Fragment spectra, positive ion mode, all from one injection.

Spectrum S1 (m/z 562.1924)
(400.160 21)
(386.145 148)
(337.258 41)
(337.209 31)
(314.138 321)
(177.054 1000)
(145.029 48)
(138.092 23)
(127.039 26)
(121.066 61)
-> Ion C27H32NO12+, likely [M+H]+ of C27H31NO12; structure open. Class: Organooxygen compounds. Confidence 0.99. tR 293 s.
Peak assignments: 121.066: C8H9O+; 145.029: C9H5O2+; 177.054: C10H9O3+; 314.138: C18H20NO4+; 386.145: C17H24NO9+

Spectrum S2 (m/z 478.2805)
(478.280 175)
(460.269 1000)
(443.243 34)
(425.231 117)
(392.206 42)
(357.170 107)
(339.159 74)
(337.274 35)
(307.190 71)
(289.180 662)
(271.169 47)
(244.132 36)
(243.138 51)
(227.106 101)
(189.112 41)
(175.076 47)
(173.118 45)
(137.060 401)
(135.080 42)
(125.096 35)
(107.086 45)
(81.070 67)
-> Ion formula probably C26H40NO7+. Confidence 0.59. tR 287 s.
Peak assignments: 81.070: C6H9+; 107.086: C8H11+; 135.080: C9H11O+; 137.060: C8H9O2+; 173.118: C9H17O3+; 175.076: C11H11O2+; 189.112: C9H17O4+; 227.106: C15H15O2+; 243.138: C16H19O2+; 271.169: C18H23O2+; 289.180: C18H25O3+; 307.190: C18H27O4+; 392.206: C21H30NO6+ loss of C5H10O; 425.231: C26H33O5+ loss of 2 H2O + NH3; 460.269: C26H38NO6+ loss of H2O; 478.280: C26H40NO7+ (precursor)

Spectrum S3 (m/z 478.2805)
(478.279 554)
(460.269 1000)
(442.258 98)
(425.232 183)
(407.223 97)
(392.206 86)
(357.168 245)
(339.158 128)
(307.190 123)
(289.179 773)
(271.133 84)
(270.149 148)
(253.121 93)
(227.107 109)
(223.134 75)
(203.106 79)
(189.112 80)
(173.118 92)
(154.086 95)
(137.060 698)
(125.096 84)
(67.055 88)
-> Ion formula probably C26H40NO7+. Confidence 0.59. tR 290 s.
Peak assignments: 67.055: C5H7+; 125.096: C8H13O+; 137.060: C8H9O2+; 154.086: C8H12NO2+; 173.118: C9H17O3+; 189.112: C9H17O4+; 203.106: C13H15O2+; 223.134: C13H19O3+; 227.107: C15H15O2+; 270.149: C17H20NO2+; 271.133: C17H19O3+; 289.179: C18H25O3+; 307.190: C18H27O4+; 392.206: C21H30NO6+ loss of C5H10O; 407.223: C26H31O4+ loss of H9NO3; 425.232: C26H33O5+ loss of 2 H2O + NH3; 442.258: C26H36NO5+ loss of 2 H2O; 460.269: C26H38NO6+ loss of H2O; 478.279: C26H40NO7+ (precursor)

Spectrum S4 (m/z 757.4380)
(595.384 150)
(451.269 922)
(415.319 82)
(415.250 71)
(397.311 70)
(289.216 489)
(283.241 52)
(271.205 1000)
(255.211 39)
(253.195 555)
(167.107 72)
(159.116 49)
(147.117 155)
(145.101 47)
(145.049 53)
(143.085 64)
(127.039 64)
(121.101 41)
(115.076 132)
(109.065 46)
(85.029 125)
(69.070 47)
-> Ion C39H65O14+, likely [M+H]+ of C39H64O14; structure open. Confidence 0.96. tR 276 s.
Peak assignments: 69.070: C5H9+; 85.029: C4H5O2+; 109.065: C7H9O+; 115.076: C6H11O2+; 121.101: C9H13+; 127.039: C6H7O3+; 143.085: C11H11+; 145.049: C6H9O4+; 145.101: C11H13+; 147.117: C11H15+; 159.116: C12H15+; 167.107: C10H15O2+; 253.195: C19H25+; 271.205: C19H27O+; 289.216: C19H29O2+; 397.311: C27H41O2+; 415.250: C25H35O5+; 451.269: C25H39O7+; 595.384: C33H55O9+

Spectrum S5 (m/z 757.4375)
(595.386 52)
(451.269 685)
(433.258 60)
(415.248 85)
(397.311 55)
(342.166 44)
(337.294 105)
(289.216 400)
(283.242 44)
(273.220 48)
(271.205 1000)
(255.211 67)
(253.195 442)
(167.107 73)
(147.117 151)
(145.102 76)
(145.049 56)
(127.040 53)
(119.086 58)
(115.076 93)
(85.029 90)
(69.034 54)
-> Ion C39H65O14+, likely [M+H]+ of C39H64O14; structure open. Class: Steroids and steroid derivatives. Confidence 0.93. tR 287 s.
Peak assignments: 69.034: C4H5O+; 85.029: C4H5O2+; 115.076: C6H11O2+; 119.086: C9H11+; 127.040: C6H7O3+; 145.049: C6H9O4+; 145.102: C11H13+; 147.117: C11H15+; 167.107: C10H15O2+; 253.195: C19H25+; 255.211: C19H27+; 271.205: C19H27O+; 283.242: C21H31+; 289.216: C19H29O2+; 397.311: C27H41O2+; 415.248: C25H35O5+; 433.258: C25H37O6+; 451.269: C25H39O7+; 595.386: C33H55O9+

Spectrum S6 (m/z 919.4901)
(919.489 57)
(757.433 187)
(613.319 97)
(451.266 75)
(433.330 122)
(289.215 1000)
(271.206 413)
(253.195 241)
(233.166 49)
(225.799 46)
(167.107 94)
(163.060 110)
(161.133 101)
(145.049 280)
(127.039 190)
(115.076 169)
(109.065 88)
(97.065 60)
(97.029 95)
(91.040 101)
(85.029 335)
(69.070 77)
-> The ion is C45H75O19+. Confidence 1.00. tR 279 s.
Peak assignments: 69.070: C5H9+; 85.029: C4H5O2+; 91.040: C3H7O3+; 97.029: C5H5O2+; 97.065: C6H9O+; 109.065: C7H9O+; 115.076: C6H11O2+; 127.039: C6H7O3+; 145.049: C6H9O4+; 161.133: C12H17+; 163.060: C6H11O5+; 167.107: C10H15O2+; 253.195: C19H25+; 271.206: C19H27O+; 289.215: C19H29O2+; 433.330: C27H45O4+; 451.266: C32H35O2+; 919.489: C45H75O19+ (precursor)
Structure candidates for C45H74O19 [M+H]+, most likely first: CC(CCC1(O)OC2CC3C4CC=C5CC(OC6OC(CO)C(OC7OC(CO)C(O)C(O)C7O)C(O)C6O)CCC5(C)C4CCC3(C)C2C1C)COC1OC(CO)C(O)C(O)C1O: 0.05; CC(CCC1(O)OC2CC3C4CC=C5CC(OC6OC(CO)C(O)C(O)C6OC6OC(CO)C(O)C(O)C6O)CCC5(C)C4CCC3(C)C2C1C)COC1OC(CO)C(O)C(O)C1O: 0.04; Melongoside O, CC(CCC1(O)OC2CC3C4CC=C5CC(OC6OC(CO)C(O)C(OC7OC(CO)C(O)C(O)C7O)C6O)CCC5(C)C4CCC3(C)C2C1C)COC1OC(CO)C(O)C(O)C1O: 0.04; not listed: 0.87

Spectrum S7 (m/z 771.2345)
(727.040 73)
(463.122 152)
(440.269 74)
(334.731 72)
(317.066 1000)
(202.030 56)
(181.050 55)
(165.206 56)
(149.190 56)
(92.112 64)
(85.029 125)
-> The ion is C34H43O20+. Class: Flavonoids. Confidence 1.00. tR 249 s.
Peak assignments: 85.029: C4H5O2+; 181.050: C9H9O4+; 317.066: C16H13O7+; 463.122: C22H23O11+

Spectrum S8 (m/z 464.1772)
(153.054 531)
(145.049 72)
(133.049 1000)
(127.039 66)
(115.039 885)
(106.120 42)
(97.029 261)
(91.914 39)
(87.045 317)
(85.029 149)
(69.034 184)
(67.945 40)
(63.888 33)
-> Tentative: Gaultherin (C19H26O12, [M+NH4]+), COC(=O)c1ccccc1OC1OC(COC2OCC(O)C(O)C2O)C(O)C(O)C1O, or a close isomer. tR 244 s.
Peak assignments: 69.034: C4H5O+; 85.029: C4H5O2+; 87.045: C4H7O2+; 97.029: C5H5O2+; 115.039: C5H7O3+; 127.039: C6H7O3+; 133.049: C5H9O4+; 145.049: C6H9O4+; 153.054: C8H9O3+

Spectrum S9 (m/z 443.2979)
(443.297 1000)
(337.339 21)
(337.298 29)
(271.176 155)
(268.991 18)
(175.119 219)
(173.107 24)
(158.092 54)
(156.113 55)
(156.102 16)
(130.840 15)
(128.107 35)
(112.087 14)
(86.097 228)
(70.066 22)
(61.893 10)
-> Ion C20H39N6O5+, likely [M+H]+ of C20H38N6O5; structure open. Confidence 0.95. tR 240 s.
Peak assignments: 70.066: C4H8N+; 86.097: C5H12N+; 112.087: C5H10N3+; 128.107: C7H14NO+; 156.102: C8H14NO2+; 156.113: C7H14N3O+; 158.092: C6H12N3O2+; 173.107: C11H13N2+; 175.119: C6H15N4O2+; 271.176: C12H23N4O3+; 443.297: C20H39N6O5+ (precursor)
Structure candidates for C20H38N6O5 [M+H]+, most likely first: Leupeptin acid, CC(=O)NC(CC(C)C)C(=O)NC(CC(C)C)C(=O)NC(CCCN=C(N)N)C(=O)O: 0.30; not listed: 0.70

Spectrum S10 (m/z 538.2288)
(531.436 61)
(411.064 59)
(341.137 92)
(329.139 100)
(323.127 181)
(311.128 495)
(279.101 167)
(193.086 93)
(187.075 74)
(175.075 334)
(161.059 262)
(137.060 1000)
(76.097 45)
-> [M+NH4]+ of C26H32O11. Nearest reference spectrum Dehydrodiconiferyl alcohol 4-O-beta-D-glucopyranoside, COc1cc(C2Oc3c(OC)cc(C=CCO)cc3C2CO)ccc1OC1OC(CO)C(O)C(O)C1O; the fit is partial, so an isomer is as likely. Class: 2-arylbenzofuran flavonoids. tR 264 s.
Peak assignments: 137.060: C8H9O2+; 161.059: C10H9O2+; 175.075: C11H11O2+; 187.075: C12H11O2+; 193.086: C11H13O3+; 279.101: C18H15O3+; 311.128: C19H19O4+; 329.139: C19H21O5+

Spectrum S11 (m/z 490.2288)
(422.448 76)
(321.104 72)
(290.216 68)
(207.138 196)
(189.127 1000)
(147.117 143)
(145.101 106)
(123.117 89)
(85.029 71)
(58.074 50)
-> Ion C22H36NO11+, likely [M+NH4]+ of C22H32O11; structure open. Confidence 0.96. tR 260 s.
Peak assignments: 85.029: C4H5O2+; 123.117: C9H15+; 145.101: C11H13+; 147.117: C11H15+; 189.127: C13H17O+; 207.138: C13H19O2+

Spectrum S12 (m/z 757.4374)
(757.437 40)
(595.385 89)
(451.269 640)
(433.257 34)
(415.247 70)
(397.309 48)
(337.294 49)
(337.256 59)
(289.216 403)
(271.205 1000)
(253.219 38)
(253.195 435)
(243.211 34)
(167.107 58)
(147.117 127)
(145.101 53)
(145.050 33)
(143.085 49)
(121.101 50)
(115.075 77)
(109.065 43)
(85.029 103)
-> Ion C39H65O14+, likely [M+H]+ of C39H64O14; structure open. Class: Steroids and steroid derivatives. Confidence 0.95. tR 287 s.
Peak assignments: 85.029: C4H5O2+; 109.065: C7H9O+; 115.075: C6H11O2+; 121.101: C9H13+; 143.085: C11H11+; 145.101: C11H13+; 147.117: C11H15+; 167.107: C10H15O2+; 253.195: C19H25+; 271.205: C19H27O+; 289.216: C19H29O2+; 397.309: C27H41O2+; 415.247: C25H35O5+; 451.269: C25H39O7+; 595.385: C33H55O9+; 757.437: C39H65O14+ (precursor)

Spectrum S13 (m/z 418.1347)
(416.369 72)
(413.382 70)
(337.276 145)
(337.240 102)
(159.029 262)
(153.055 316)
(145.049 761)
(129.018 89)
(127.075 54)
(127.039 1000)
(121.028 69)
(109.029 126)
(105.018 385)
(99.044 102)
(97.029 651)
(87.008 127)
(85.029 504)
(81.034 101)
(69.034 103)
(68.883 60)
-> Ion C17H24NO11+, likely [M+NH4]+ of C17H20O11; structure open. Class: Organooxygen compounds. Confidence 0.95. tR 284 s.
Peak assignments: 69.034: C4H5O+; 81.034: C5H5O+; 85.029: C4H5O2+; 87.008: C3H3O3+; 97.029: C5H5O2+; 99.044: C5H7O2+; 105.018: C3H5O4+; 109.029: C6H5O2+; 121.028: C7H5O2+; 127.039: C6H7O3+; 127.075: C7H11O2+; 129.018: C5H5O4+; 145.049: C6H9O4+; 153.055: C8H9O3+; 159.029: C6H7O5+
Structure candidates for C17H20O11 [M+NH4]+, most likely first: COC(=O)c1ccccc1OC1OC(COC(=O)CC(=O)O)C(O)C(O)C1O (in silico): 0.11; not listed: 0.89

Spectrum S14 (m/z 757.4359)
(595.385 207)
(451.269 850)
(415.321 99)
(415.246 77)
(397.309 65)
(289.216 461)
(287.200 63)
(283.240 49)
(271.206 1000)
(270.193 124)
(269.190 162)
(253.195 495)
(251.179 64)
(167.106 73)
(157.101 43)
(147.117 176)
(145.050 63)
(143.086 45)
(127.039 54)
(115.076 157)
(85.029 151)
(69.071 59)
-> Ion C39H65O14+, likely [M+H]+ of C39H64O14; structure open. Class: Steroids and steroid derivatives. Confidence 0.94. tR 277 s.
Peak assignments: 69.071: C5H9+; 85.029: C4H5O2+; 115.076: C6H11O2+; 127.039: C6H7O3+; 143.086: C11H11+; 145.050: C6H9O4+; 147.117: C11H15+; 157.101: C12H13+; 167.106: C10H15O2+; 251.179: C19H23+; 253.195: C19H25+; 269.190: C19H25O+; 271.206: C19H27O+; 287.200: C19H27O2+; 289.216: C19H29O2+; 397.309: C27H41O2+; 415.246: C25H35O5+; 415.321: C27H43O3+; 451.269: C25H39O7+; 595.385: C33H55O9+

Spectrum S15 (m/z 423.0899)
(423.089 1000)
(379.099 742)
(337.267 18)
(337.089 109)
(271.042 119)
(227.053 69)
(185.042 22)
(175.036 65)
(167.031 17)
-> Ion C17H20NaO11+, likely [M+Na]+ of C17H20O11; structure open. Class: Organooxygen compounds. Confidence 0.99. tR 282 s.
Peak assignments: 175.036: C8H8NaO3+; 227.053: C8H12NaO6+; 271.042: C9H12NaO8+; 337.089: C14H18NaO8+ loss of C3H2O3; 379.099: C16H20NaO9+ loss of CO2; 423.089: C17H20NaO11+ (precursor)
Structure candidates for C17H20O11 [M+Na]+, most likely first: COC(=O)c1ccccc1OC1OC(COC(=O)CC(=O)O)C(O)C(O)C1O (in silico): 0.21; not listed: 0.79

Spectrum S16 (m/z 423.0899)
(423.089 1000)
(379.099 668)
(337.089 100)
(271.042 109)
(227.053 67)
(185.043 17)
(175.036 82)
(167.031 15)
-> Ion C17H20NaO11+, likely [M+Na]+ of C17H20O11; structure open. Class: Organooxygen compounds. Confidence 0.99. tR 284 s.
Peak assignments: 175.036: C8H8NaO3+; 227.053: C8H12NaO6+; 271.042: C9H12NaO8+; 337.089: C14H18NaO8+ loss of C3H2O3; 379.099: C16H20NaO9+ loss of CO2; 423.089: C17H20NaO11+ (precursor)
Structure candidates for C17H20O11 [M+Na]+, most likely first: COC(=O)c1ccccc1OC1OC(COC(=O)CC(=O)O)C(O)C(O)C1O (in silico): 0.21; not listed: 0.79

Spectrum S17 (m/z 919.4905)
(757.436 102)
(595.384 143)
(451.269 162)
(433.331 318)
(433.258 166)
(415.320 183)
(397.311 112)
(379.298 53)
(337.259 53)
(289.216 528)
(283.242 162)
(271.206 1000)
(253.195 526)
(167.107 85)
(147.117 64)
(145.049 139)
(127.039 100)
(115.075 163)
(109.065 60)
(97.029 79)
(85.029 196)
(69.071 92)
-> The ion is C45H75O19+. Class: Steroids and steroid derivatives. Confidence 0.99. tR 288 s.
Peak assignments: 69.071: C5H9+; 85.029: C4H5O2+; 97.029: C5H5O2+; 109.065: C7H9O+; 115.075: C6H11O2+; 127.039: C6H7O3+; 145.049: C6H9O4+; 147.117: C11H15+; 167.107: C10H15O2+; 253.195: C19H25+; 271.206: C19H27O+; 283.242: C21H31+; 289.216: C19H29O2+; 337.259: C17H37O6+; 379.298: C27H39O+; 397.311: C27H41O2+; 415.320: C27H43O3+; 433.258: C25H37O6+; 433.331: C27H45O4+; 451.269: C25H39O7+; 595.384: C33H55O9+; 757.436: C39H65O14+
Structure candidates for C45H74O19 [M+H]+, most likely first: CC(CCC1(O)OC2CC3C4CC=C5CC(OC6OC(CO)C(OC7OC(CO)C(O)C(O)C7O)C(O)C6O)CCC5(C)C4CCC3(C)C2C1C)COC1OC(CO)C(O)C(O)C1O: 0.04; Melongoside O, CC(CCC1(O)OC2CC3C4CC=C5CC(OC6OC(CO)C(O)C(OC7OC(CO)C(O)C(O)C7O)C6O)CCC5(C)C4CCC3(C)C2C1C)COC1OC(CO)C(O)C(O)C1O: 0.04; CC(CCC1(O)OC2CC3C4CC=C5CC(OC6OC(CO)C(O)C(O)C6OC6OC(CO)C(O)C(O)C6O)CCC5(C)C4CCC3(C)C2C1C)COC1OC(CO)C(O)C(O)C1O: 0.03; not listed: 0.89

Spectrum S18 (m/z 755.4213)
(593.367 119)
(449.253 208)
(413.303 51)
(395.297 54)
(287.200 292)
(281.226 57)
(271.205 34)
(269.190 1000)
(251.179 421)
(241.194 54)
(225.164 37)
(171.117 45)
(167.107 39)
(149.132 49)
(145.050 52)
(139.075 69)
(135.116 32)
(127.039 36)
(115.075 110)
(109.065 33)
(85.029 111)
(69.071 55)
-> The ion is C39H63O14+. Class: Steroids and steroid derivatives. Confidence 0.99. tR 277 s.
Peak assignments: 69.071: C5H9+; 85.029: C4H5O2+; 115.075: C6H11O2+; 139.075: C8H11O2+; 145.050: C6H9O4+; 149.132: C11H17+; 171.117: C13H15+; 241.194: C18H25+; 251.179: C19H23+; 269.190: C19H25O+; 281.226: C21H29+; 287.200: C19H27O2+; 395.297: C27H39O2+; 449.253: C25H37O7+; 593.367: C33H53O9+

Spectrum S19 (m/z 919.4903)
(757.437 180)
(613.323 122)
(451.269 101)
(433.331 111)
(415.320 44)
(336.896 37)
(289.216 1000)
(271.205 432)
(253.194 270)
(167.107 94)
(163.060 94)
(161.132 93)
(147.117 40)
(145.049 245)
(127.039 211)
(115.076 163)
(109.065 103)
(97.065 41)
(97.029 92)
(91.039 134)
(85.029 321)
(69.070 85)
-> The ion is C45H75O19+. Class: Steroids and steroid derivatives. Confidence 1.00. tR 278 s.
Peak assignments: 69.070: C5H9+; 85.029: C4H5O2+; 91.039: C3H7O3+; 97.029: C5H5O2+; 97.065: C6H9O+; 109.065: C7H9O+; 115.076: C6H11O2+; 127.039: C6H7O3+; 145.049: C6H9O4+; 147.117: C11H15+; 161.132: C12H17+; 163.060: C6H11O5+; 167.107: C10H15O2+; 253.194: C19H25+; 271.205: C19H27O+; 289.216: C19H29O2+; 415.320: C27H43O3+; 433.331: C27H45O4+; 451.269: C25H39O7+; 613.323: C31H49O12+; 757.437: C39H65O14+
Structure candidates for C45H74O19 [M+H]+, most likely first: CC(CCC1(O)OC2CC3C4CC=C5CC(OC6OC(CO)C(OC7OC(CO)C(O)C(O)C7O)C(O)C6O)CCC5(C)C4CCC3(C)C2C1C)COC1OC(CO)C(O)C(O)C1O: 0.05; CC(CCC1(O)OC2CC3C4CC=C5CC(OC6OC(CO)C(O)C(O)C6OC6OC(CO)C(O)C(O)C6O)CCC5(C)C4CCC3(C)C2C1C)COC1OC(CO)C(O)C(O)C1O: 0.04; Melongoside O, CC(CCC1(O)OC2CC3C4CC=C5CC(OC6OC(CO)C(O)C(OC7OC(CO)C(O)C(O)C7O)C6O)CCC5(C)C4CCC3(C)C2C1C)COC1OC(CO)C(O)C(O)C1O: 0.04; not listed: 0.87

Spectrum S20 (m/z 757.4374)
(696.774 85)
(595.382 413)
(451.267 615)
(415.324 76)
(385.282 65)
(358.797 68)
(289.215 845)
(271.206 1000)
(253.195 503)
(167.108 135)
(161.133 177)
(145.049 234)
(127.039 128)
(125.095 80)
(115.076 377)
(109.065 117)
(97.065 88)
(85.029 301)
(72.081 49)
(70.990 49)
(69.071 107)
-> Ion C39H65O14+, likely [M+H]+ of C39H64O14; structure open. Class: Steroids and steroid derivatives. Confidence 0.93. tR 281 s.
Peak assignments: 69.071: C5H9+; 85.029: C4H5O2+; 97.065: C6H9O+; 109.065: C7H9O+; 115.076: C6H11O2+; 125.095: C8H13O+; 127.039: C6H7O3+; 145.049: C6H9O4+; 161.133: C12H17+; 167.108: C10H15O2+; 253.195: C19H25+; 271.206: C19H27O+; 289.215: C19H29O2+; 595.382: C33H55O9+

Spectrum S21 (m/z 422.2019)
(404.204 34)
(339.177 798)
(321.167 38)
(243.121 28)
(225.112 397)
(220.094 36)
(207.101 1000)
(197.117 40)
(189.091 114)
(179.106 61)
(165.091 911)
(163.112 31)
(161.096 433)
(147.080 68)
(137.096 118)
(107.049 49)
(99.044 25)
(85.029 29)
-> Ion C18H32NO10+, likely [M+NH4]+ of C18H28O10; structure open. Confidence 0.95. tR 261 s.
Peak assignments: 107.049: C7H7O+; 137.096: C9H13O+; 147.080: C10H11O+; 161.096: C11H13O+; 165.091: C10H13O2+; 179.106: C11H15O2+; 189.091: C12H13O2+; 197.117: C11H17O3+; 207.101: C12H15O3+; 225.112: C12H17O4+
Structure candidates for C18H28O10 [M+NH4]+, most likely first: CC(=CC=CCC(C)C(O)CC(=O)O)C(=O)OC1OC(CO)C(O)C(O)C1O: 0.06; CC(=CC=CCC(C)C(CC(=O)O)OC1OC(CO)C(O)C(O)C1O)C(=O)O: 0.04; not listed: 0.90

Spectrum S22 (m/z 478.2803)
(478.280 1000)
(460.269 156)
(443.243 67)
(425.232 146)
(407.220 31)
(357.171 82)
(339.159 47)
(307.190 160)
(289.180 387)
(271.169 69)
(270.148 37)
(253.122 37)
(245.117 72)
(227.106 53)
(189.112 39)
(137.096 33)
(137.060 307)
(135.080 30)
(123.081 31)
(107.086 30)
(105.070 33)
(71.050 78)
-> Ion formula probably C26H40NO7+. Confidence 0.59. tR 289 s.
Peak assignments: 71.050: C4H7O+; 105.070: C8H9+; 107.086: C8H11+; 123.081: C8H11O+; 135.080: C9H11O+; 137.060: C8H9O2+; 137.096: C9H13O+; 189.112: C9H17O4+; 227.106: C15H15O2+; 245.117: C15H17O3+; 253.122: C17H17O2+; 270.148: C17H20NO2+; 271.169: C18H23O2+; 289.180: C18H25O3+; 307.190: C18H27O4+; 407.220: C26H31O4+ loss of H9NO3; 425.232: C26H33O5+ loss of 2 H2O + NH3; 443.243: C26H35O6+ loss of H2O + NH3; 460.269: C26H38NO6+ loss of H2O; 478.280: C26H40NO7+ (precursor)

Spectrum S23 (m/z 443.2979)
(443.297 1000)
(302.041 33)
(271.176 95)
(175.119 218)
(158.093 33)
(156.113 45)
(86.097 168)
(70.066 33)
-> Ion C20H39N6O5+, likely [M+H]+ of C20H38N6O5; structure open. Confidence 0.99. tR 242 s.
Peak assignments: 70.066: C4H8N+; 86.097: C5H12N+; 156.113: C7H14N3O+; 158.093: C6H12N3O2+; 175.119: C6H15N4O2+; 271.176: C12H23N4O3+; 443.297: C20H39N6O5+ (precursor)
Structure candidates for C20H38N6O5 [M+H]+, most likely first: Leupeptin acid, CC(=O)NC(CC(C)C)C(=O)NC(CC(C)C)C(=O)NC(CCCN=C(N)N)C(=O)O: 0.10; not listed: 0.90

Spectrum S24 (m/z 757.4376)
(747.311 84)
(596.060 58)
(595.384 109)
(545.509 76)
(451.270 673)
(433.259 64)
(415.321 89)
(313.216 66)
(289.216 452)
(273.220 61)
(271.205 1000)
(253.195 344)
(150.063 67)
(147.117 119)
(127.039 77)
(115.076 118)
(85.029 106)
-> Ion C39H65O14+, likely [M+H]+ of C39H64O14; structure open. Confidence 0.92. tR 288 s.
Peak assignments: 85.029: C4H5O2+; 115.076: C6H11O2+; 127.039: C6H7O3+; 147.117: C11H15+; 253.195: C19H25+; 271.205: C19H27O+; 273.220: C19H29O+; 289.216: C19H29O2+; 313.216: C21H29O2+; 415.321: C27H43O3+; 433.259: C25H37O6+; 451.270: C25H39O7+; 595.384: C33H55O9+

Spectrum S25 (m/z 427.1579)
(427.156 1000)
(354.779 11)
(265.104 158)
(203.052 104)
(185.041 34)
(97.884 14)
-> Ion C18H28NaO10+, likely [M+Na]+ of C18H28O10; structure open. Confidence 0.99. tR 261 s.
Peak assignments: 203.052: C6H12NaO6+; 265.104: C12H18NaO5+; 427.156: C18H28NaO10+ (precursor)
Structure candidates for C18H28O10 [M+Na]+, most likely first: CC(=CC=CCC(C)C(CC(=O)O)OC1OC(CO)C(O)C(O)C1O)C(=O)O: 0.10; COc1cc(C(O)C(C)OC2OC(CO)C(O)C(O)C2O)cc(OC)c1OC: 0.04; not listed: 0.86

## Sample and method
Source: Aloiampelos ciliaris
MS platform: Orbitrap Fusion
Sample: setting: botanical garden, adult live plants; material: flower
Project: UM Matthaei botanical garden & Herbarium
Tags: Plant peptides
Repository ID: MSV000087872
